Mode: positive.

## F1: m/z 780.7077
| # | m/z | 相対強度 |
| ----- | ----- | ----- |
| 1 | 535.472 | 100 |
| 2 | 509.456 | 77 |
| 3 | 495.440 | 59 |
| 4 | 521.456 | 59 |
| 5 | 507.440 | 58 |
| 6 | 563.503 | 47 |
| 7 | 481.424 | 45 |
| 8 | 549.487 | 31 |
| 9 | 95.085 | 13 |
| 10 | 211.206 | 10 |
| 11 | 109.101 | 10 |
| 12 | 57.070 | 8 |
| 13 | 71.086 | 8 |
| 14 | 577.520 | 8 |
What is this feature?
[M+NH4]+ of TG 45:1, C48H90O6 (rule-based lipid annotation). RT = 815 s CE 22.5.
Assigned peaks: 57.070: C4H9+; 71.086: C5H11+; 95.085: C7H11+; 109.101: C8H13+; 211.206: C14H27O+; 481.424: C30H57O4+; 495.440: C31H59O4+; 507.440: C32H59O4+; 509.456: C32H61O4+; 521.456: C33H61O4+; 535.472: C34H63O4+; 549.487: C35H65O4+; 563.503: C36H67O4+; 577.520: C37H69O4+

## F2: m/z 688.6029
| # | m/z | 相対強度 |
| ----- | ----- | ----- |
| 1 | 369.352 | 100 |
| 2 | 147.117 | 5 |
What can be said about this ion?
Fragments are those of a cholesteryl ester. Mass fits CE 20:5, C47H74O2, as [M+NH4]+. RT = 824 s CE 22.5.
Assigned peaks: 147.117: C11H15+; 369.352: C27H45+

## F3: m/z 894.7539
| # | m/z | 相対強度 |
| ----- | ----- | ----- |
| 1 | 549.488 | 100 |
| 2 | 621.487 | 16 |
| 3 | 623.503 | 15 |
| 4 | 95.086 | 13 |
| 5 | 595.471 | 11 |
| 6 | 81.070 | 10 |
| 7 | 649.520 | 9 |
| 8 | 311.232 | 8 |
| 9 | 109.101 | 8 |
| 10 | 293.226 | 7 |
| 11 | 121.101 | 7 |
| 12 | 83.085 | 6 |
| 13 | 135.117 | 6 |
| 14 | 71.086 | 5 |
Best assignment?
Level 3: TG 54:7 | C57H96O6 | [M+NH4]+. Only the total of carbons and double bonds is known. RT = 815 s CE 22.5.
Assigned peaks: 71.086: C5H11+; 81.070: C6H9+; 83.085: C6H11+; 95.086: C7H11+; 109.101: C8H13+; 121.101: C9H13+; 135.117: C10H15+; 293.226: C22H29+; 549.488: C35H65O4+; 595.471: C39H63O4+; 621.487: C41H65O4+; 623.503: C41H67O4+; 649.520: C43H69O4+

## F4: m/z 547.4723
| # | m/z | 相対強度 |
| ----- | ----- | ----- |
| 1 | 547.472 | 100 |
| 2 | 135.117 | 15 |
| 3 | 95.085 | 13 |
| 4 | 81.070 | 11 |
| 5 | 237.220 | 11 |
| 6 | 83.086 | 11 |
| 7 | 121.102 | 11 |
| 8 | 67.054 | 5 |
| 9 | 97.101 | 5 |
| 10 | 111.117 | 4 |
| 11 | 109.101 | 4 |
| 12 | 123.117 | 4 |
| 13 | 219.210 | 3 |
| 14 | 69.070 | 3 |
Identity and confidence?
Ion formula C35H63O4+; adduct and structure open. Class: Glycerolipids. RT = 830 s CE 22.5.
Assigned peaks: 67.054: C5H7+; 69.070: C5H9+; 81.070: C6H9+; 83.086: C6H11+; 95.085: C7H11+; 97.101: C7H13+; 109.101: C8H13+; 111.117: C8H15+; 121.102: C9H13+; 123.117: C9H15+; 135.117: C10H15+; 219.210: C16H27+; 237.220: C16H29O+; 547.472: precursor

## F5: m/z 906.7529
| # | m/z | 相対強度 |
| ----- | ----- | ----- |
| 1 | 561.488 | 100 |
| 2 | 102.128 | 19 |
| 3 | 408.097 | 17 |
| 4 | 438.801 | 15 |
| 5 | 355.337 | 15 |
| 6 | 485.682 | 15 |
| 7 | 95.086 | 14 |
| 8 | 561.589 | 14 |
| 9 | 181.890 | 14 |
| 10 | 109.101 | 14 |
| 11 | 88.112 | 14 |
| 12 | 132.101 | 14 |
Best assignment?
Ion C58H100NO6+, likely [M+NH4]+ of C58H96O6; structure open. RT = 801 s CE 22.5.
Assigned peaks: 95.086: C7H11+; 109.101: C8H13+; 355.337: C26H43+; 561.488: C36H65O4+

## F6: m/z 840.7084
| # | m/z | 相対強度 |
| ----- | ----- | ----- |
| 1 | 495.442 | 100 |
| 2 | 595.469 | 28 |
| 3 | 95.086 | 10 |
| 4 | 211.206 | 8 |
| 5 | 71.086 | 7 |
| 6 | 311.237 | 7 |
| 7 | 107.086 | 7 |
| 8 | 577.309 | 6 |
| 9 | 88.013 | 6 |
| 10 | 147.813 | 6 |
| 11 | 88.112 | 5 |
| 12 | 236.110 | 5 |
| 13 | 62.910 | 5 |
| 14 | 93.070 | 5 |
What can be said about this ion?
Lipid: TG 50:6 (C53H90O6, [M+NH4]+). Only the total of carbons and double bonds is known. RT = 779 s CE 22.5.
Assigned peaks: 71.086: C5H11+; 88.112: C5H14N+; 93.070: C7H9+; 95.086: C7H11+; 107.086: C8H11+; 211.206: C14H27O+; 311.237: C22H31O+; 495.442: C31H59O4+; 595.469: C39H63O4+

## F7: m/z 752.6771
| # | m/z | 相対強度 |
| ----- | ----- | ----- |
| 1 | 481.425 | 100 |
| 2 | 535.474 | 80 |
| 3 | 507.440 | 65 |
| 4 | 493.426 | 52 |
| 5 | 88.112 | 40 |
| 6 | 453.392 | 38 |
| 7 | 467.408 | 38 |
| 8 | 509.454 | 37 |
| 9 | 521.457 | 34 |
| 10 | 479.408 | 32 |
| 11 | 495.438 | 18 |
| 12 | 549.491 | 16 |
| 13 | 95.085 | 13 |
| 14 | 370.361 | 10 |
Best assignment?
Ion formula C46H90NO6+; adduct and structure open. RT = 784 s CE 22.5.
Assigned peaks: 95.085: C7H11+; 453.392: C28H53O4+; 467.408: C29H55O4+; 479.408: C30H55O4+; 481.425: C30H57O4+; 493.426: C31H57O4+; 495.438: C31H59O4+; 507.440: C32H59O4+; 509.454: C32H61O4+; 521.457: C33H61O4+; 535.474: C34H63O4+; 549.491: C35H65O4+

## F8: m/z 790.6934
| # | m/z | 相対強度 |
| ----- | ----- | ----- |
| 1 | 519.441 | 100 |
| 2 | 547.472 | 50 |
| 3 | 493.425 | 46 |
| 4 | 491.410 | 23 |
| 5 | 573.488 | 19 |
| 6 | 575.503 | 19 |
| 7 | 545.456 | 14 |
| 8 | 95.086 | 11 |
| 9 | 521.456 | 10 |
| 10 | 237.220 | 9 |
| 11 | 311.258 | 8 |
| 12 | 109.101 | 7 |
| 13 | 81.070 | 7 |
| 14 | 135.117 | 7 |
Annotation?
triacylglycerol; TG 46:3; C49H88O6; [M+NH4]+. RT = 775 s CE 22.5.
Assigned peaks: 81.070: C6H9+; 95.086: C7H11+; 109.101: C8H13+; 135.117: C10H15+; 237.220: C16H29O+; 311.258: C19H35O3+; 491.410: C31H55O4+; 493.425: C31H57O4+; 519.441: C33H59O4+; 521.456: C33H61O4+; 545.456: C35H61O4+; 547.472: C35H63O4+; 573.488: C37H65O4+; 575.503: C37H67O4+

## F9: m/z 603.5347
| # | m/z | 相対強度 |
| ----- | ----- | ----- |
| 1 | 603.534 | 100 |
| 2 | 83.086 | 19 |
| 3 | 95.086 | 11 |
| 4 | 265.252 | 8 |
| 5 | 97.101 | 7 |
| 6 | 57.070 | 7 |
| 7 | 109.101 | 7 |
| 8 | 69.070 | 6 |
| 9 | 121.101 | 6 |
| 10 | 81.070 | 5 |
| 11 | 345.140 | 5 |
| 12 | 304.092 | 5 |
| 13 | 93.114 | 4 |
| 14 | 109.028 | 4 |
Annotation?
Best ion formula, uncertain: C39H71O4+. RT = 824 s CE 22.5.
Assigned peaks: 57.070: C4H9+; 69.070: C5H9+; 81.070: C6H9+; 83.086: C6H11+; 95.086: C7H11+; 97.101: C7H13+; 109.028: C6H5O2+; 109.101: C8H13+; 121.101: C9H13+; 265.252: C18H33O+; 603.534: precursor

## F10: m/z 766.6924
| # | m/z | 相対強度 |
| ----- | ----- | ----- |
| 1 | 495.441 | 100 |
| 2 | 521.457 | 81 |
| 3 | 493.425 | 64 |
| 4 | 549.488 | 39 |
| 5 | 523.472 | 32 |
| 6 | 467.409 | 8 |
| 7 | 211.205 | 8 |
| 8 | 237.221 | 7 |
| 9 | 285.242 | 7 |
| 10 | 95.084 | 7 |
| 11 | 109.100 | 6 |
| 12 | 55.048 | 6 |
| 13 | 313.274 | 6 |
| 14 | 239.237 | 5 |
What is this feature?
triacylglycerol; TG 44:1; C47H88O6; [M+NH4]+. Sum composition; the individual chains are not resolved. RT = 804 s CE 22.5.
Assigned peaks: 211.205: C14H27O+; 237.221: C16H29O+; 239.237: C16H31O+; 285.242: C17H33O3+; 313.274: C19H37O3+; 467.409: C29H55O4+; 493.425: C31H57O4+; 495.441: C31H59O4+; 521.457: C33H61O4+; 523.472: C33H63O4+; 549.488: C35H65O4+

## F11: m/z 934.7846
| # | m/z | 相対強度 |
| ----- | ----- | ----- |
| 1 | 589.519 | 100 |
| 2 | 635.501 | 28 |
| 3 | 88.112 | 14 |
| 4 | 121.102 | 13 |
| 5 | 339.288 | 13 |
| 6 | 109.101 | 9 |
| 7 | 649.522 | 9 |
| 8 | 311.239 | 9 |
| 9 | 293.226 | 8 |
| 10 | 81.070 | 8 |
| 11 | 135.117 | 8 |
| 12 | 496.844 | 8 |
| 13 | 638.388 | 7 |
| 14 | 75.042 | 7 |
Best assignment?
Ion formula C60H104NO6+; adduct and structure open. RT = 826 s CE 22.5.
Assigned peaks: 81.070: C6H9+; 109.101: C8H13+; 121.102: C9H13+; 135.117: C10H15+; 293.226: C22H29+; 311.239: C22H31O+; 339.288: C21H39O3+; 589.519: C38H69O4+; 635.501: C42H67O4+; 649.522: C43H69O4+

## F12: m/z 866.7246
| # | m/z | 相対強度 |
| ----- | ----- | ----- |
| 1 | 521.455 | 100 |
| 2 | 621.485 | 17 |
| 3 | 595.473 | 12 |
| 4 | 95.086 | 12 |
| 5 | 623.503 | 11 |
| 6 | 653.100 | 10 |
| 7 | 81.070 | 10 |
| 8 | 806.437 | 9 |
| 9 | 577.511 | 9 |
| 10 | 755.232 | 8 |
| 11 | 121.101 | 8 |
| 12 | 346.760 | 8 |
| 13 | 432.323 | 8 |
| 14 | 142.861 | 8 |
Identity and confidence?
Level 3: TG 52:7 | C55H92O6 | [M+NH4]+. Only the total of carbons and double bonds is known. RT = 788 s CE 22.5.
Assigned peaks: 81.070: C6H9+; 95.086: C7H11+; 121.101: C9H13+; 521.455: C33H61O4+; 595.473: C39H63O4+; 621.485: C41H65O4+; 623.503: C41H67O4+

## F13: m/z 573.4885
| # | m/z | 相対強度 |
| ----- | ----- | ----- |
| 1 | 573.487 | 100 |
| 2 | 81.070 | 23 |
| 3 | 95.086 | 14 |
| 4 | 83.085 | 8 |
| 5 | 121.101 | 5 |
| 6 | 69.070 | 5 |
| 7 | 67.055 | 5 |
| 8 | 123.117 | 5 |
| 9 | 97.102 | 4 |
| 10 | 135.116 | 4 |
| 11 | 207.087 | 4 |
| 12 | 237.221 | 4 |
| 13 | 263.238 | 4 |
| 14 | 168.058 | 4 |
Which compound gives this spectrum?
Level 4: C37H65O4+. RT = 782 s CE 22.5.
Assigned peaks: 67.055: C5H7+; 69.070: C5H9+; 81.070: C6H9+; 83.085: C6H11+; 95.086: C7H11+; 97.102: C7H13+; 121.101: C9H13+; 123.117: C9H15+; 135.116: C10H15+; 168.058: C12H8O+•; 237.221: C16H29O+; 263.238: C18H31O+; 573.487: precursor

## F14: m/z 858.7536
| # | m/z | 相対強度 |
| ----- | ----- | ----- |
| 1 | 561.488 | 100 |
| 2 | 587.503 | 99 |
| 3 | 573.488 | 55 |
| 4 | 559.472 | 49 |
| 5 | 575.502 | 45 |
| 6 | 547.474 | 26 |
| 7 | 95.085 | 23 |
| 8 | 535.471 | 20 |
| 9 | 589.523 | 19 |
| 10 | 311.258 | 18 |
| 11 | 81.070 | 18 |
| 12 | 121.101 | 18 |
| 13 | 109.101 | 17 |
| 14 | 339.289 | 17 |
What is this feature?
Level 3: TG 51:4 | C54H96O6 | [M+NH4]+. Sum composition; the individual chains are not resolved. RT = 827 s CE 22.5.
Assigned peaks: 81.070: C6H9+; 95.085: C7H11+; 109.101: C8H13+; 121.101: C9H13+; 311.258: C19H35O3+; 339.289: C21H39O3+; 535.471: C34H63O4+; 547.474: C35H63O4+; 559.472: C36H63O4+; 561.488: C36H65O4+; 573.488: C37H65O4+; 575.502: C37H67O4+; 587.503: C38H67O4+

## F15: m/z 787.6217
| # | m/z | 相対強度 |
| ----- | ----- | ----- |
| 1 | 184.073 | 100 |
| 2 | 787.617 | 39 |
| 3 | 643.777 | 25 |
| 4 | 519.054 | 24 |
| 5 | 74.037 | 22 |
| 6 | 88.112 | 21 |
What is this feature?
Not annotated. RT = 799 s CE 22.5.

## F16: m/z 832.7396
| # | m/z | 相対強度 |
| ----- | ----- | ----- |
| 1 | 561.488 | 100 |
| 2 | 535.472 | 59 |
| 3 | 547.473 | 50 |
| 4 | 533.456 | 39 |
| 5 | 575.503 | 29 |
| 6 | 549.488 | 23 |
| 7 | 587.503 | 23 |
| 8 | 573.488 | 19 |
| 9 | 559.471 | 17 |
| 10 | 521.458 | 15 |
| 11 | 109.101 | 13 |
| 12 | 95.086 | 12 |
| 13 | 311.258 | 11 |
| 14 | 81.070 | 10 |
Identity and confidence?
Lipid: TG 49:3 (C52H94O6, [M+NH4]+). Only the total of carbons and double bonds is known. RT = 823 s CE 22.5.
Assigned peaks: 81.070: C6H9+; 95.086: C7H11+; 109.101: C8H13+; 311.258: C19H35O3+; 521.458: C33H61O4+; 533.456: C34H61O4+; 535.472: C34H63O4+; 547.473: C35H63O4+; 549.488: C35H65O4+; 559.471: C36H63O4+; 561.488: C36H65O4+; 573.488: C37H65O4+; 575.503: C37H67O4+; 587.503: C38H67O4+

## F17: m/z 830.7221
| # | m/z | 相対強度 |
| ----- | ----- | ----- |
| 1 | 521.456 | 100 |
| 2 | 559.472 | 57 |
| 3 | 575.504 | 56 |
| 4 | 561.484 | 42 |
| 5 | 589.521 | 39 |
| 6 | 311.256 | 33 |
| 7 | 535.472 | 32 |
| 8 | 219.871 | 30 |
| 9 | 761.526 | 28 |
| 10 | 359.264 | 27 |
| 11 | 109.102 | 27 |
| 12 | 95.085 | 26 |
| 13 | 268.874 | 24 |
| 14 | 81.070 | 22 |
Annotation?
Best ion formula, uncertain: C52H96NO6+. RT = 807 s CE 22.5.
Assigned peaks: 81.070: C6H9+; 95.085: C7H11+; 109.102: C8H13+; 311.256: C19H35O3+; 521.456: C33H61O4+; 535.472: C34H63O4+; 559.472: C36H63O4+; 575.504: C37H67O4+; 589.521: C38H69O4+

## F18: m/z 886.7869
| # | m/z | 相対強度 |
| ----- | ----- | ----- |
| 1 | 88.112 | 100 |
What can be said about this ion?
Ion formula C56H104NO6+; adduct and structure open. RT = 778 s CE 22.5.

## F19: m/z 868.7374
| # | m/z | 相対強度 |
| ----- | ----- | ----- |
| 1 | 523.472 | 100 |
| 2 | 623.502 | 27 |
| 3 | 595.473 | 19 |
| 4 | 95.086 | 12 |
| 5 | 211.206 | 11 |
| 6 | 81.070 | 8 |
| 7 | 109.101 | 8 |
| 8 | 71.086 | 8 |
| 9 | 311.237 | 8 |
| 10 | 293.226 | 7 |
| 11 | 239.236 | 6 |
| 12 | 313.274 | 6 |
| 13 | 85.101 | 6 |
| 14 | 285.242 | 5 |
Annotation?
[M+NH4]+ of TG 52:6, C55H94O6 (rule-based lipid annotation). Sum composition; the individual chains are not resolved. RT = 811 s CE 22.5.
Assigned peaks: 71.086: C5H11+; 81.070: C6H9+; 85.101: C6H13+; 95.086: C7H11+; 109.101: C8H13+; 211.206: C14H27O+; 239.236: C16H31O+; 285.242: C17H33O3+; 293.226: C22H29+; 311.237: C22H31O+; 313.274: C19H37O3+; 523.472: C33H63O4+; 595.473: C39H63O4+; 623.502: C41H67O4+

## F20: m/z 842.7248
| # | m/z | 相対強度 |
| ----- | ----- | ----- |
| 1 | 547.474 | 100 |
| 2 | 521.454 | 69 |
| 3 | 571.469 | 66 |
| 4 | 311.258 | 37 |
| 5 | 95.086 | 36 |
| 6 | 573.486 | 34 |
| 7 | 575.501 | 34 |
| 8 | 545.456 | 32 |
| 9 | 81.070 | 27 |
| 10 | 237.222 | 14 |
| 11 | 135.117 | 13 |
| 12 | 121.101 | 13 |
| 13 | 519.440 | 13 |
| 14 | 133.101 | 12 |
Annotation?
Lipid: TG 50:5 (C53H92O6, [M+NH4]+). Sum composition; the individual chains are not resolved. RT = 795 s CE 22.5.
Assigned peaks: 81.070: C6H9+; 95.086: C7H11+; 121.101: C9H13+; 133.101: C10H13+; 135.117: C10H15+; 237.222: C16H29O+; 311.258: C19H35O3+; 519.440: C33H59O4+; 521.454: C33H61O4+; 545.456: C35H61O4+; 547.474: C35H63O4+; 571.469: C37H63O4+; 573.486: C37H65O4+; 575.501: C37H67O4+

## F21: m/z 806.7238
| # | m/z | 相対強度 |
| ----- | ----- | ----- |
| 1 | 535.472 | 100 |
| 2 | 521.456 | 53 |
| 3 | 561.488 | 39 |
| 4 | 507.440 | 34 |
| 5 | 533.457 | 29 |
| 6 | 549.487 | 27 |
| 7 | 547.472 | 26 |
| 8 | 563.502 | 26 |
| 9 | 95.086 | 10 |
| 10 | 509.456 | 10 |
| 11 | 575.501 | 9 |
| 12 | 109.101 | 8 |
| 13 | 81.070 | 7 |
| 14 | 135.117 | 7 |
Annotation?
triacylglycerol; TG 47:2; C50H92O6; [M+NH4]+. RT = 819 s CE 22.5.
Assigned peaks: 81.070: C6H9+; 95.086: C7H11+; 109.101: C8H13+; 135.117: C10H15+; 507.440: C32H59O4+; 509.456: C32H61O4+; 521.456: C33H61O4+; 533.457: C34H61O4+; 535.472: C34H63O4+; 547.472: C35H63O4+; 549.487: C35H65O4+; 561.488: C36H65O4+; 563.502: C36H67O4+; 575.501: C37H67O4+

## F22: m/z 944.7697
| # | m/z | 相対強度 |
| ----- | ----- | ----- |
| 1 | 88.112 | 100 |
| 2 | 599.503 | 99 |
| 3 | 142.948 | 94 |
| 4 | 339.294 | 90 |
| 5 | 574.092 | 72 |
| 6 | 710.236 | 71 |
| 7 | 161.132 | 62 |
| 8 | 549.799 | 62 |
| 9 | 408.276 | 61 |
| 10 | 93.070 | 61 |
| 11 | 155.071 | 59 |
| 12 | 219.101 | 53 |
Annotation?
Ion formula C61H102NO6+; adduct and structure open. Class: Glycerolipids. RT = 803 s CE 22.5.
Assigned peaks: 93.070: C7H9+; 155.071: C8H11O3+; 161.132: C12H17+; 219.101: C13H15O3+; 339.294: C24H37N+•; 408.276: C23H38NO5+; 599.503: C39H67O4+

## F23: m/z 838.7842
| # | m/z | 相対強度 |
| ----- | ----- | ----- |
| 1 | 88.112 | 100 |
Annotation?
No annotation. RT = 826 s CE 22.5.

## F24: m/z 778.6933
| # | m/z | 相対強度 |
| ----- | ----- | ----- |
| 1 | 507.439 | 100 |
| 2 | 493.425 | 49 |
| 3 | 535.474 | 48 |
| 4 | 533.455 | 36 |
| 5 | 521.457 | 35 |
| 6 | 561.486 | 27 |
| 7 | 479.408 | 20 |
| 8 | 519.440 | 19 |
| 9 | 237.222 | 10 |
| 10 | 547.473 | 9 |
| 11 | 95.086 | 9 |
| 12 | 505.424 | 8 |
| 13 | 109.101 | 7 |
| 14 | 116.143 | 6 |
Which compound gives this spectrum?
[M+NH4]+ of TG 45:2, C48H88O6 (rule-based lipid annotation). RT = 787 s CE 22.5.
Assigned peaks: 95.086: C7H11+; 109.101: C8H13+; 116.143: C7H18N+; 237.222: C16H29O+; 479.408: C30H55O4+; 493.425: C31H57O4+; 505.424: C32H57O4+; 507.439: C32H59O4+; 519.440: C33H59O4+; 521.457: C33H61O4+; 533.455: C34H61O4+; 535.474: C34H63O4+; 547.473: C35H63O4+; 561.486: C36H65O4+

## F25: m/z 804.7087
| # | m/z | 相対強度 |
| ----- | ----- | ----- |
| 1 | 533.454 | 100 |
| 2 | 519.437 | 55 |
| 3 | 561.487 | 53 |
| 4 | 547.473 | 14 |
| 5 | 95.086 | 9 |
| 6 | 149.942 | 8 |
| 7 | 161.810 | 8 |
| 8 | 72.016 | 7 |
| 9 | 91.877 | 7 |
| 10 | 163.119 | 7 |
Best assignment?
Level 3: TG 47:3 | C50H90O6 | [M+NH4]+. RT = 785 s CE 22.5.
Assigned peaks: 95.086: C7H11+; 533.454: C34H61O4+; 547.473: C35H63O4+; 561.487: C36H65O4+

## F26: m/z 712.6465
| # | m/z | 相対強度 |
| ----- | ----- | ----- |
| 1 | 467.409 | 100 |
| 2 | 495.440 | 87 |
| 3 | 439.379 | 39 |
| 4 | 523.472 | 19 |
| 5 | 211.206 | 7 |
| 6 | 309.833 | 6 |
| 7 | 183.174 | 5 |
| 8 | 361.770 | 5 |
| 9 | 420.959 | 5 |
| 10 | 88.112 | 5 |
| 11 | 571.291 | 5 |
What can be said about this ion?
Level 3: TG 40:0 | C43H82O6 | [M+NH4]+. Sum composition; the individual chains are not resolved. RT = 763 s CE 22.5.
Assigned peaks: 88.112: C5H14N+; 183.174: C12H23O+; 211.206: C14H27O+; 439.379: C27H51O4+; 467.409: C29H55O4+; 495.440: C31H59O4+; 523.472: C33H63O4+

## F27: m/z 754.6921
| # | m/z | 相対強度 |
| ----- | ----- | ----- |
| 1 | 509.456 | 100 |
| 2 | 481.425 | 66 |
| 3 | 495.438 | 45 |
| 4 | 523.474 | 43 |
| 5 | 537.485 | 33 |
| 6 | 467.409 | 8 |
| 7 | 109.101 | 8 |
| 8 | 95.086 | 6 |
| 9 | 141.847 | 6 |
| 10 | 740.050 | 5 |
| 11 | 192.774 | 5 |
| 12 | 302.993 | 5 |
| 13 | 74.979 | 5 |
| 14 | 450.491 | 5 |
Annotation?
[M+NH4]+ of TG 43:0, C46H88O6 (rule-based lipid annotation). Only the total of carbons and double bonds is known. RT = 808 s CE 22.5.
Assigned peaks: 95.086: C7H11+; 109.101: C8H13+; 467.409: C29H55O4+; 481.425: C30H57O4+; 495.438: C31H59O4+; 509.456: C32H61O4+; 523.474: C33H63O4+; 537.485: C34H65O4+

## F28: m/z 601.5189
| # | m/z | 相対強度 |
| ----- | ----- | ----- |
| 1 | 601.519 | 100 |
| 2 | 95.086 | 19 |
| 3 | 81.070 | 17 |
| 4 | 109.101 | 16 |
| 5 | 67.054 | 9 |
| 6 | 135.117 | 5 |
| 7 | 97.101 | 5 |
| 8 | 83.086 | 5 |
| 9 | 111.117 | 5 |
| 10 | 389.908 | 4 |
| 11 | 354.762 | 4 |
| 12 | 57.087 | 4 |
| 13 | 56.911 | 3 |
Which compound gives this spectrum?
Best ion formula, uncertain: C39H69O4+. RT = 803 s CE 22.5.
Assigned peaks: 67.054: C5H7+; 81.070: C6H9+; 83.086: C6H11+; 95.086: C7H11+; 97.101: C7H13+; 109.101: C8H13+; 111.117: C8H15+; 135.117: C10H15+; 601.519: precursor

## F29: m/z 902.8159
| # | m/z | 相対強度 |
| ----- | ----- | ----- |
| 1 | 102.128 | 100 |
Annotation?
Ion formula C57H108NO6+; adduct and structure open. RT = 808 s CE 22.5.

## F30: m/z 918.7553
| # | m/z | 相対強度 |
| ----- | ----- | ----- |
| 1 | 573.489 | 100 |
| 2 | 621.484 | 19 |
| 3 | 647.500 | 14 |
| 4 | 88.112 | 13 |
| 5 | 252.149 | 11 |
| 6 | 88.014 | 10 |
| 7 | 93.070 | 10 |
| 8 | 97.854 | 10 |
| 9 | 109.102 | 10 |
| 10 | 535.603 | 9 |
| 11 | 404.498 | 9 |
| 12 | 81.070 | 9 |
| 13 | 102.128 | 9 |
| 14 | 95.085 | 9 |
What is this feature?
Ion formula C59H100NO6+; adduct and structure open. Class: Glycerolipids. RT = 789 s CE 22.5.
Assigned peaks: 81.070: C6H9+; 93.070: C7H9+; 95.085: C7H11+; 109.102: C8H13+; 573.489: C37H65O4+; 647.500: C43H67O4+

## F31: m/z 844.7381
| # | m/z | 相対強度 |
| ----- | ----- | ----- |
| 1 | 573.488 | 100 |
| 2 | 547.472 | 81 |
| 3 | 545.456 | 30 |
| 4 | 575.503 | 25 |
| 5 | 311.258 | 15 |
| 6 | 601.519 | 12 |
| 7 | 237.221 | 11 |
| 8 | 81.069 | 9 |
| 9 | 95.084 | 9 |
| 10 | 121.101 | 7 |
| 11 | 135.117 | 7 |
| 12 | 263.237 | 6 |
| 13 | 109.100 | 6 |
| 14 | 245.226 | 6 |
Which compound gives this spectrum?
triacylglycerol; TG 50:4; C53H94O6; [M+NH4]+. RT = 810 s CE 22.5.
Assigned peaks: 121.101: C9H13+; 135.117: C10H15+; 237.221: C16H29O+; 245.226: C18H29+; 263.237: C18H31O+; 311.258: C19H35O3+; 545.456: C35H61O4+; 547.472: C35H63O4+; 573.488: C37H65O4+; 575.503: C37H67O4+; 601.519: C39H69O4+

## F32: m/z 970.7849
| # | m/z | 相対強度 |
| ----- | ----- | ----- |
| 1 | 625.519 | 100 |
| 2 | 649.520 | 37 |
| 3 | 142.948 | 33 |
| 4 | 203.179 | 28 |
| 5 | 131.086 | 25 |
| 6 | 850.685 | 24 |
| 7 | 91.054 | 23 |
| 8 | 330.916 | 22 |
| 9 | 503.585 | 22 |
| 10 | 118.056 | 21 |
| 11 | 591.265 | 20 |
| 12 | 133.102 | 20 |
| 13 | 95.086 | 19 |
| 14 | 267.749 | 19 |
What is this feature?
Best ion formula, uncertain: C63H104NO6+. RT = 808 s CE 22.5.
Assigned peaks: 91.054: C7H7+; 95.086: C7H11+; 131.086: C10H11+; 133.102: C10H13+; 203.179: C15H23+; 625.519: C41H69O4+; 649.520: C43H69O4+; 850.685: C58H90O4+•

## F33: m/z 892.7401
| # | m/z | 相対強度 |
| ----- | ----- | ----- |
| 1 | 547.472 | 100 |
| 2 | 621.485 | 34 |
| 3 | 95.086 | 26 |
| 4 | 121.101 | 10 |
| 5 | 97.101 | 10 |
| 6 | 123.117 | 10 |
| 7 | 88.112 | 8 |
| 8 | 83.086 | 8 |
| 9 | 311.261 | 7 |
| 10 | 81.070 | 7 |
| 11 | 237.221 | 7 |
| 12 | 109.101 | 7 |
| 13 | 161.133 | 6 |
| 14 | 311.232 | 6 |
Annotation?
triacylglycerol; TG 54:8; C57H94O6; [M+NH4]+. RT = 790 s CE 22.5.
Assigned peaks: 81.070: C6H9+; 83.086: C6H11+; 88.112: C5H14N+; 95.086: C7H11+; 97.101: C7H13+; 109.101: C8H13+; 121.101: C9H13+; 123.117: C9H15+; 161.133: C12H17+; 237.221: C16H29O+; 547.472: C35H63O4+; 621.485: C41H65O4+

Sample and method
Organism or sample type: Homo sapiens
Instrument: Thermo Q Exactive Orbitrap
Study design: Monophasic lipid extraction was characterised in HepG2 cancer cells. Cells were treated with a desaturase inhibitor for 24 h and compared with untreated controls to see changes in lipid families.
Method: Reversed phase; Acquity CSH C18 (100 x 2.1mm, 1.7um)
Time: 24 h
Material: HepG2 cells
Strain: HepG2
Treatment: untreated control
Data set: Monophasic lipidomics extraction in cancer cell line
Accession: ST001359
